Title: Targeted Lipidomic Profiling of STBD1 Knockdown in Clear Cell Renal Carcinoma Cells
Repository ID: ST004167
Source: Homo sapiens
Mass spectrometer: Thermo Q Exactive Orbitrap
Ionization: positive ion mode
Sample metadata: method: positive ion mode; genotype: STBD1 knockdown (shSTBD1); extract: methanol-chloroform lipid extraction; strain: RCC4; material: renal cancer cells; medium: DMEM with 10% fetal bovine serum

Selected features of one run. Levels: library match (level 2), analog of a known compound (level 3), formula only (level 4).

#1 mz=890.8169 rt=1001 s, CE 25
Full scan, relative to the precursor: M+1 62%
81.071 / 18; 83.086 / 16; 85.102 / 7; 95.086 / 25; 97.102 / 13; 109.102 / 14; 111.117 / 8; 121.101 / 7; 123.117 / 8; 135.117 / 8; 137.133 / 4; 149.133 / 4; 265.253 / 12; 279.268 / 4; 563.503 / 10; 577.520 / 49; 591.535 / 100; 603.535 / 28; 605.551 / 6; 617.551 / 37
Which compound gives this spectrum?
Level 3: TG 53:2 | C56H104O6 | [M+NH4]+.
Fragment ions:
81.071 = C6H9+
83.086 = C6H11+
85.102 = C6H13+
95.086 = C7H11+
97.102 = C7H13+
109.102 = C8H13+
111.117 = C8H15+
121.101 = C9H13+
123.117 = C9H15+
135.117 = C10H15+
137.133 = C10H17+
149.133 = C11H17+
605.551 = C39H73O4+

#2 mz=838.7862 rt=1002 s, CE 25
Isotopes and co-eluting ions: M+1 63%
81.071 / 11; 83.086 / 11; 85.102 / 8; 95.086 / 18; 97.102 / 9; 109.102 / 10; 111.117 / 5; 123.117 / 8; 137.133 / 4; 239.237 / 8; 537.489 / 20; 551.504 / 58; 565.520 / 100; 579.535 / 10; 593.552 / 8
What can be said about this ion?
Level 3: TG 49:0 | C52H100O6 | [M+NH4]+. Sum composition; the individual chains are not resolved.
Fragment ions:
81.071 = C6H9+
83.086 = C6H11+
85.102 = C6H13+
95.086 = C7H11+
97.102 = C7H13+
109.102 = C8H13+
111.117 = C8H15+
123.117 = C9H15+
137.133 = C10H17+
239.237 = C16H31O+
537.489 = C34H65O4+
593.552 = C38H73O4+

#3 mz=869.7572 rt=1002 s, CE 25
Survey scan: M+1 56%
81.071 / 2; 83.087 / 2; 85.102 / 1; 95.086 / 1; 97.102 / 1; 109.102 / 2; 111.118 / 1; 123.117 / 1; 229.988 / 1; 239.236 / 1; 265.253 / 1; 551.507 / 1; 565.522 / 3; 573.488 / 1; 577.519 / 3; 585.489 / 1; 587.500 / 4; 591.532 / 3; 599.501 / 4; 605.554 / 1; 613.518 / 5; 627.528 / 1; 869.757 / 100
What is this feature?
Likely formula C54H102O6 ([M+Na]+, ion C54H102NaO6+). Likely class: Glycerolipids.
Fragment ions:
81.071 = C6H9+
83.087 = C6H11+
85.102 = C6H13+
95.086 = C7H11+
97.102 = C7H13+
109.102 = C8H13+
111.118 = C8H15+
123.117 = C9H15+
265.253 = C18H33O+
551.507 = C35H67O4+
573.488 = C35H66NaO4+
577.519 = C35H70NaO4+
585.489 = C36H66NaO4+
605.554 = C39H73O4+
613.518 = C38H70NaO4+
869.757 = C54H102NaO6+ (precursor)

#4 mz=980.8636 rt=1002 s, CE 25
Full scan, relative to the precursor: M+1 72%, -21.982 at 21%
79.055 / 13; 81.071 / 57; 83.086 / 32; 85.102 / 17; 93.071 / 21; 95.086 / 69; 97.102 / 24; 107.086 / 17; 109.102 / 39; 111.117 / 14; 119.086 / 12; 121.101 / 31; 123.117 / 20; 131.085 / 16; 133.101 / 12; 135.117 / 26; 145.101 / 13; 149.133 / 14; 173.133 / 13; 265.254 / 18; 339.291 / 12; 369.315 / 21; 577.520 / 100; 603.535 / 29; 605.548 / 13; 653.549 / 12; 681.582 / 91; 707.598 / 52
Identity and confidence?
Lipid: TG 60:6 (C63H110O6, [M+NH4]+).
Fragment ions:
79.055 = C6H7+
81.071 = C6H9+
83.086 = C6H11+
85.102 = C6H13+
93.071 = C7H9+
95.086 = C7H11+
97.102 = C7H13+
107.086 = C8H11+
109.102 = C8H13+
111.117 = C8H15+
119.086 = C9H11+
121.101 = C9H13+
123.117 = C9H15+
131.085 = C10H11+
133.101 = C10H13+
135.117 = C10H15+
145.101 = C11H13+
149.133 = C11H17+
173.133 = C13H17+
265.254 = C18H33O+
339.291 = C21H39O3+

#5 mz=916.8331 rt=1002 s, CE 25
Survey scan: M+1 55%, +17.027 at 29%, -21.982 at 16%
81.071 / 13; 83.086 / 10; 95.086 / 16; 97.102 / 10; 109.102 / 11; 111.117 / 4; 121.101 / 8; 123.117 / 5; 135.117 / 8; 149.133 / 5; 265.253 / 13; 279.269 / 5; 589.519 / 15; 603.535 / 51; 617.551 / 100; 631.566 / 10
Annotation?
Lipid: TG 55:3 (C58H106O6, [M+NH4]+).
Fragment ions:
81.071 = C6H9+
83.086 = C6H11+
95.086 = C7H11+
97.102 = C7H13+
109.102 = C8H13+
111.117 = C8H15+
121.101 = C9H13+
123.117 = C9H15+
135.117 = C10H15+
149.133 = C11H17+
279.269 = C19H35O+

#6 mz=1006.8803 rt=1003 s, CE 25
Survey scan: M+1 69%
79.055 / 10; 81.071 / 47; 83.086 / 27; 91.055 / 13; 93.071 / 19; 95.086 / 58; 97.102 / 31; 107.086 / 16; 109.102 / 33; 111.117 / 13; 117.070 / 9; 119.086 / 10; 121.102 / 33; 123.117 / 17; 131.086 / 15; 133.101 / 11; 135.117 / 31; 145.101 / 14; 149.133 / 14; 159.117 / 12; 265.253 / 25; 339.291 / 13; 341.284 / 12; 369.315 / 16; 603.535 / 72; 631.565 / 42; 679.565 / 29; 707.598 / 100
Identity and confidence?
triacylglycerol; TG 62:7; C65H112O6; [M+NH4]+.
Fragment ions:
79.055 = C6H7+
81.071 = C6H9+
83.086 = C6H11+
91.055 = C7H7+
93.071 = C7H9+
95.086 = C7H11+
97.102 = C7H13+
107.086 = C8H11+
109.102 = C8H13+
111.117 = C8H15+
117.070 = C9H9+
119.086 = C9H11+
121.102 = C9H13+
123.117 = C9H15+
131.086 = C10H11+
133.101 = C10H13+
135.117 = C10H15+
145.101 = C11H13+
149.133 = C11H17+
159.117 = C12H15+
339.291 = C21H39O3+

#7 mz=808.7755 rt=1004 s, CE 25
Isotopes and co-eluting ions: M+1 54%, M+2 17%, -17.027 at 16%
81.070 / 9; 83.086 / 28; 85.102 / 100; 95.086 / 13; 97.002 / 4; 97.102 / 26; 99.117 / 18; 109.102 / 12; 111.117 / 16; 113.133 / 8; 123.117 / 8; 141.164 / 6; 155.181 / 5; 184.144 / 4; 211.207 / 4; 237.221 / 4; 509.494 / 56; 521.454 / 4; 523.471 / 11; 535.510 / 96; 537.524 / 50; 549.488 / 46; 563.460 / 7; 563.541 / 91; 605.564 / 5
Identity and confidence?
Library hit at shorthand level: TG O-48:1 | C51H98O5 | [M+NH4]+. Class: ether triacylglycerol.
Fragment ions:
81.070 = C6H9+
83.086 = C6H11+
85.102 = C6H13+
95.086 = C7H11+
97.102 = C7H13+
99.117 = C7H15+
109.102 = C8H13+
111.117 = C8H15+
113.133 = C8H17+
123.117 = C9H15+
141.164 = C10H21+
155.181 = C11H23+
211.207 = C14H27O+
509.494 = C33H65O3+
535.510 = C35H67O3+

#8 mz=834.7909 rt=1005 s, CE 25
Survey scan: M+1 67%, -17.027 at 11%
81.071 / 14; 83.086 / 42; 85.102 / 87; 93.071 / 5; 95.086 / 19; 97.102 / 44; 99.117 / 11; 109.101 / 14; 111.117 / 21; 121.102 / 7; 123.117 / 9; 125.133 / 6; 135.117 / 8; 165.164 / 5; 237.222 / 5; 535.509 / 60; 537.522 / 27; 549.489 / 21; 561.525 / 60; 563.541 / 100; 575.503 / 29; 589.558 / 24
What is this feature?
Likely formula C53H100O5 ([M+NH4]+, ion C53H104NO5+). Likely class: Glycerolipids.
Fragment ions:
81.071 = C6H9+
83.086 = C6H11+
85.102 = C6H13+
93.071 = C7H9+
95.086 = C7H11+
97.102 = C7H13+
99.117 = C7H15+
109.101 = C8H13+
111.117 = C8H15+
121.102 = C9H13+
123.117 = C9H15+
125.133 = C9H17+
135.117 = C10H15+
165.164 = C12H21+
549.489 = C35H65O4+
563.541 = C37H71O3+
589.558 = C39H73O3+

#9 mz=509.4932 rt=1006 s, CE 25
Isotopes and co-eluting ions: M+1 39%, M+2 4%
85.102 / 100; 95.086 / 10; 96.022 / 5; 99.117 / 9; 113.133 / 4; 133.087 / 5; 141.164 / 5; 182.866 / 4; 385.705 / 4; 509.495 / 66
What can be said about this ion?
Tentative composition C33H65O3+. Possibly formed in the source.
Fragment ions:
85.102 = C6H13+
95.086 = C7H11+
99.117 = C7H15+
113.133 = C8H17+
141.164 = C10H21+
509.495 = C33H65O3+ (precursor)

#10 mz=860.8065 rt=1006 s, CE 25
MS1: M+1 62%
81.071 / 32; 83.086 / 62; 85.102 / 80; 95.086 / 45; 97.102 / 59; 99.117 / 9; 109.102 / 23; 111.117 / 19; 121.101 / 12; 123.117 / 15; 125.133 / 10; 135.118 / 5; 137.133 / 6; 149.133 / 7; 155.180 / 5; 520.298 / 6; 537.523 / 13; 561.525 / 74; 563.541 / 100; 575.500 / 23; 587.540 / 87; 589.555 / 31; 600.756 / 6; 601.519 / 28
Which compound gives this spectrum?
Likely formula C55H102O5 ([M+NH4]+, ion C55H106NO5+). Likely class: Glycerolipids.
Fragment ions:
81.071 = C6H9+
83.086 = C6H11+
85.102 = C6H13+
95.086 = C7H11+
97.102 = C7H13+
99.117 = C7H15+
109.102 = C8H13+
111.117 = C8H15+
121.101 = C9H13+
123.117 = C9H15+
125.133 = C9H17+
135.118 = C10H15+
137.133 = C10H17+
149.133 = C11H17+
155.180 = C11H23+
561.525 = C37H69O3+
563.541 = C37H71O3+

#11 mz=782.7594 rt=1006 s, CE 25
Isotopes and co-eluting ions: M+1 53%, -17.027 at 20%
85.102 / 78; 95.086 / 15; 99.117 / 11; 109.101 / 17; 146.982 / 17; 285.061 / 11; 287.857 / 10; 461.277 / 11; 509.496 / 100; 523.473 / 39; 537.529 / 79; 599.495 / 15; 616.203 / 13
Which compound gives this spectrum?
[M+NH4]+ of C49H96O5. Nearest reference: TG O-46:0; the fit is partial. Sum composition; the individual chains are not resolved. Class: ether triacylglycerol.
Fragment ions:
85.102 = C6H13+
95.086 = C7H11+
99.117 = C7H15+
509.496 = C33H65O3+
537.529 = C35H69O3+

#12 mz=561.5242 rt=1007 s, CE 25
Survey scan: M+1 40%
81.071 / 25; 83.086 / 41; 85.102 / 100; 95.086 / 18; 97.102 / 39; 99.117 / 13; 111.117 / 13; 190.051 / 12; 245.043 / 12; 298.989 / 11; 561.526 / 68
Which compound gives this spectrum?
Tentative composition C37H69O3+.
Fragment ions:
81.071 = C6H9+
83.086 = C6H11+
85.102 = C6H13+
95.086 = C7H11+
97.102 = C7H13+
99.117 = C7H15+
111.117 = C8H15+
561.526 = C37H69O3+ (precursor)
